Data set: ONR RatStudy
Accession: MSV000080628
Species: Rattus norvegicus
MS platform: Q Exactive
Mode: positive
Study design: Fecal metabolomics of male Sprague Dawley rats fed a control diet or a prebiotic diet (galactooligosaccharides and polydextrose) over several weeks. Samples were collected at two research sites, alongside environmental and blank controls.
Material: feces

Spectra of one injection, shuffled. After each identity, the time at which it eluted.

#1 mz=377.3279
- Very strong, above 60% of base peak: 89.0598
- Strong, 25-60%: 57.0704 [C4H9+] 71.0858 [C5H11+] 133.0859 195.1228 [C8H19O5+]
- Medium, 5-25%: 85.1012 [C6H13+] 107.0699 [C4H11O3+] 151.0757 151.0963 [C6H15O4+] 152.0789 177.1121 255.2327
- Weak, below 5%: 55.0547 [C4H7+] 69.0702 [C5H9+] 73.0287 81.0701 83.0856 [C6H11+] 87.0441 [C4H7O2+] 90.0630 95.0856 97.1014 [C7H13+] 332.2927
#2 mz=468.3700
- Very strong, above 60% of base peak: 415.3236 [C27H43O3+]
- Strong, 25-60%: 416.3283
- Medium, 5-25%: 69.0703 [C5H9+] 81.0701 [C6H9+] 93.0699 [C7H9+] 95.0856 [C7H11+] 107.0856 [C8H11+] 109.1012 [C8H13+] 119.0855 [C9H11+] 121.1012 123.1168 [C9H15+] 133.1010 135.1167 [C10H15+] 147.1170 [C11H15+] 149.0963 [C10H13O+] 149.1327 [C11H17+] 159.1170 [C12H15+] 161.1328 [C12H17+] 165.0911 [C10H13O2+] 175.1480 [C13H19+] 203.1063 [C13H15O2+] 215.1796 [C16H23+]
#3 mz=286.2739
- Very strong, above 60% of base peak: 62.0605 [C2H8NO+]
- Medium, 5-25%: 55.0548 [C4H7+] 57.0704 [C4H9+] 58.0738 67.0546 [C5H7+] 69.0702 [C5H9+] 71.0858 [C5H11+] 81.0700 [C6H9+] 83.0857 [C6H11+] 85.1012 [C6H13+] 95.0855 [C7H11+] 97.1011 [C7H13+] 107.0855 [C8H11+] 109.1011 [C8H13+] 121.1012 123.1168 [C9H15+] 135.1169 [C10H15+] 249.2486 268.2627 [C17H34NO+] 269.2474 [C17H33O2+] 286.2736 [precursor]
- Weak, below 5%: 93.0699 [C7H9+]
#4 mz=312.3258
- Very strong, above 60% of base peak: 312.3255 [precursor]
- Medium, 5-25%: 88.0758 [C4H10NO+]
- Weak, below 5%: 55.0548 57.0704 [C4H9+] 71.0493 [C4H7O+] 71.0858 [C5H11+] 73.0286 81.0701 [C6H9+] 83.0853 [C6H11+] 85.1012 [C6H13+] 87.0441 89.0596 133.0857 194.8830 218.1686 239.1474 242.2805 270.2787 [C17H36NO+] 271.2818 301.3457
#5 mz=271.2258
- Very strong, above 60% of base peak: 85.1013 [C6H13+] 113.0961 [C7H13O+]
- Strong, 25-60%: 57.0704 [C4H9+] 69.0702 [C5H9+] 81.0700 [C6H9+] 83.0857 [C6H11+] 95.0855 [C7H11+] 97.1012 [C7H13+] 109.1012 [C8H13+] 217.1952 [C16H25+] 271.2249 [precursor]
- Medium, 5-25%: 55.0547 [C4H7+] 67.0545 [C5H7+] 107.0855 [C8H11+] 111.1168 [C8H15+] 121.1010 123.1168 [C9H15+] 133.1011 135.1167 [C10H15+] 147.1167 [C11H15+] 161.1325 235.2056 [C16H27O+]
#6 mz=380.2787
- Very strong, above 60% of base peak: 301.2154 [C20H29O2+]
- Strong, 25-60%: 89.0598
- Medium, 5-25%: 57.0703 [C4H9+] 71.0858 [C5H11+] 81.0700 [C6H9+] 85.1013 [C6H13+] 95.0854 [C7H11+] 107.0855 [C8H11+] 109.1011 [C8H13+] 121.1011 122.1093 123.1169 [C9H15+] 133.0859 133.1008 147.1165 [C11H15+] 149.0963 [C10H13O+] 173.1325 [C13H17+] 255.2095 [C19H27+] 271.2048 [C19H27O+] 272.2129 302.2188 318.2185
#7 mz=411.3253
- Very strong, above 60% of base peak: 411.3281 [precursor]
- Medium, 5-25%: 57.0703 [C4H9+] 69.0702 [C5H9+] 71.0859 [C5H11+] 81.0700 [C6H9+] 83.0856 [C6H11+] 95.0855 [C7H11+] 103.0390 107.0856 [C8H11+] 109.1012 [C8H13+] 123.1168 [C9H15+] 145.1012 [C11H13+] 149.0961 [C10H13O+] 155.1432 [C10H19O+] 159.0805 [C11H11O+] 173.0961 [C12H13O+] 185.1542 [C11H21O2+] 271.1703 [C18H23O2+] 271.2065 [C19H27O+] 285.1857 [C19H25O2+] 285.2220 [C20H29O+] 299.2003 [C20H27O2+]
#8 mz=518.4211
- Very strong, above 60% of base peak: 109.1012 [C8H13+] 123.1168 [C9H15+]
- Strong, 25-60%: 59.0608 69.0701 [C5H9+] 73.0287 [C3H5O2+] 81.0702 [C6H9+] 87.0442 [C4H7O2+] 89.0598 93.0700 [C7H9+] 95.0856 [C7H11+] 107.0856 [C8H11+] 119.0856 [C9H11+] 121.1010 133.0859 133.1012 135.1167 [C10H15+] 165.0909 [C10H13O2+]
- Medium, 5-25%: 67.0547 [C5H7+] 149.1326 [C11H17+] 159.1170 [C12H15+] 251.0291 455.3505 [C30H47O3+]
#9 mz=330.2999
- Very strong, above 60% of base peak: 62.0605 [C2H8NO+] 103.0389 [C4H7O3+]
- Medium, 5-25%: 57.0705 [C4H9+] 61.0288 [C2H5O2+] 67.0543 [C5H7+] 71.0858 [C5H11+] 73.0284 [C3H5O2+] 81.0701 [C6H9+] 83.0859 [C6H11+] 95.0855 [C7H11+] 109.1011 [C8H13+] 124.0868 141.1274 [C9H17O+] 191.1792 207.1238 299.2568 [C18H35O3+] 312.2958
- Weak, below 5%: 63.0638 82.0734 85.1013 [C6H13+] 97.1014 [C7H13+] 165.1141
#10 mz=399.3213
- Very strong, above 60% of base peak: 95.0855 [C7H11+] 399.3217 [precursor]
- Strong, 25-60%: 55.0548 [C4H7+] 57.0704 [C4H9+] 69.0702 [C5H9+] 81.0701 [C6H9+] 83.0857 [C6H11+] 93.0699 [C7H9+] 99.0804 [C6H11O+] 107.0854 [C8H11+] 109.1012 [C8H13+] 119.0855 [C9H11+] 121.1012 133.1011 135.1169 [C10H15+] 147.1169 [C11H15+] 149.1325 [C11H17+] 161.1324 [C12H17+] 189.1639 [C14H21+] 199.0730 257.2259 [C19H29+] 381.3142 [C22H41N2O3+]
#11 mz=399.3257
- Very strong, above 60% of base peak: 399.3234 [precursor]
- Strong, 25-60%: 69.0702 [C5H9+] 81.0701 [C6H9+] 95.0856 [C7H11+] 107.0854 [C8H11+] 109.1012 [C8H13+] 121.1011
- Medium, 5-25%: 57.0704 [C4H9+] 71.0859 83.0857 [C6H11+] 93.0700 [C7H9+] 111.1167 [C8H15+] 119.0856 [C9H11+] 123.1169 [C9H15+] 133.1010 135.1169 [C10H15+] 137.1324 [C10H17+] 147.1168 [C11H15+] 149.1327 [C11H17+] 161.1323 [C12H17+] 175.1480 [C13H19+] 381.3130 [C27H41O+]
#12 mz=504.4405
- Very strong, above 60% of base peak: 81.0701 [C6H9+] 93.0699 [C7H9+] 95.0856 [C7H11+] 107.0855 [C8H11+] 109.1012 [C8H13+] 121.1012
- Strong, 25-60%: 69.0702 [C5H9+] 83.0857 [C6H11+] 105.0699 [C8H9+] 119.0856 [C9H11+] 123.1167 [C9H15+] 133.1010 135.1167 [C10H15+] 145.1012 [C11H13+] 147.1167 [C11H15+] 149.1326 [C11H17+] 159.1169 [C12H15+] 161.1325 [C12H17+] 175.1481 [C13H19+] 270.2427 [C16H32NO2+]
- Medium, 5-25%: 89.0598 173.1321 [C13H17+]
#13 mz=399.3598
- Very strong, above 60% of base peak: 76.0759 [C3H10NO+] 86.0965 [C5H12N+]
- Medium, 5-25%: 81.0701 [C6H9+] 87.0998 95.0856 [C7H11+] 109.1013 [C8H13+] 296.2942 [C19H38NO+] 381.3504 [C23H45N2O2+]
- Weak, below 5%: 57.0704 [C4H9+] 58.0656 [C3H8N+] 69.0702 83.0857 [C6H11+] 107.0854 111.1167 121.1013 133.1012 135.1167 137.1325 175.1478 199.0732 324.2893 [C20H38NO2+] 363.3281

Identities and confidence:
1 (377.3279): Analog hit: 3,6,9,12-Tetraoxatetracosan-1-ol | CCCCCCCCCCCCOCCOCCOCCOCCO | [M+H]+ | delta +14.0157 | +CH2. Likely C21H44O5, observed as [M+H]+. Reads as one more CH2 (methylated form or homolog). The scaffold is a hypothesis. Retention 5.6 min.
2 (468.3700): The ion is C27H50NO5+. Estimated probability 1.00. Retention 5.1 min.
3 (286.2739): Lipid: NAE 15:0 (C17H35NO2, [M+H]+). Retention 5.4 min.
4 (312.3258): C20H42NO+; most likely C20H41NO as [M+H]+. No structure assigned. Retention 5.9 min.
Possible structures for C20H41NO [M+H]+ (probability): N-hexadecylbutanamide, CCCCCCCCCCCCCCCCNC(=O)CCC 0.35; N-hexadecyl-2-methylpropanamide, CCCCCCCCCCCCCCCCNC(=O)C(C)C 0.04; other 0.61
5 (271.2258): C16H31O3+; most likely C16H30O3 as [M+H]+. No structure assigned. Class: Fatty Acyls. Estimated probability 0.95. Retention 5.2 min.
Possible structures for C16H30O3 [M+H]+ (probability): 10-keto palmitic acid, CCCCCCC(=O)CCCCCCCCC(=O)O 0.30; other 0.70
6 (380.2787): The ion is C22H38NO4+. Retention 5.2 min.
7 (411.3253): The ion is C28H43O2+. Estimated probability 0.98. Retention 5.6 min.
8 (518.4211): C32H56NO4+; most likely C32H52O4 as [M+NH4]+. No structure assigned. Retention 5.6 min.
9 (330.2999): The ion is C19H40NO3+. Retention 5.7 min.
10 (399.3213): Ion C22H43N2O4+; neutral C22H42N2O4, RDBE 3; structure open. Retention 5.3 min.
11 (399.3257): Level 3: related to the [M+H-H2O]+ ion of 24(S)-hydroxycholesterol, CC(C)C(O)CCC(C)C1CCC2C3CC=C4CC(O)CCC4(C)C3CCC12C, with +O -H2 (+13.9793 Da). That gives C27H43O2+. Probably CH2 oxidized to a carbonyl; the site is not known. Treat the relationship as a lead only. Retention 5.6 min.
12 (504.4405): The ion is C32H58NO3+. Estimated probability 0.95. Retention 5.5 min.
13 (399.3598): C23H47N2O3+; most likely C23H46N2O3 as [M+H]+. No structure assigned. Estimated probability 0.96. Retention 5.5 min.
